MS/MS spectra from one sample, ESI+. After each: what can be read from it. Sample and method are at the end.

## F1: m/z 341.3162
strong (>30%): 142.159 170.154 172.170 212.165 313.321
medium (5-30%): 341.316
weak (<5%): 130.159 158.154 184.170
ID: The ion is C20H41N2O2+. Confidence 1.00. Eluted at 10.4 min.

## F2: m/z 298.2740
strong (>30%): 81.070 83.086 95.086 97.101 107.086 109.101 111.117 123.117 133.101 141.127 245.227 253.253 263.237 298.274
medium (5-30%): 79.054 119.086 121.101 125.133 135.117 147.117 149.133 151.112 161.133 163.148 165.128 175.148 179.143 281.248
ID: The ion is C18H36NO2+. Confidence 1.00. Eluted at 10.4 min.

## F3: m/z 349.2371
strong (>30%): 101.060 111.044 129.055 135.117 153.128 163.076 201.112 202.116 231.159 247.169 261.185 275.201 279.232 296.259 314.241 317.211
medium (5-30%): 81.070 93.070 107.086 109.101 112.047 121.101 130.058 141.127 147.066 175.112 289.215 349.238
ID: The ion is C21H33O4+. Confidence 0.99. Eluted at 10.4 min.

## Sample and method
Source given for the study: Ocean Environmental Samples
Acquired on: Q Exactive
Study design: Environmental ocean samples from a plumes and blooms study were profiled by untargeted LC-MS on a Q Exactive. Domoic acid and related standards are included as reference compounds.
Sample: method: Q Exactive LC-MS
Data set: 220420 PlumesBlooms EnvMetabOrbi
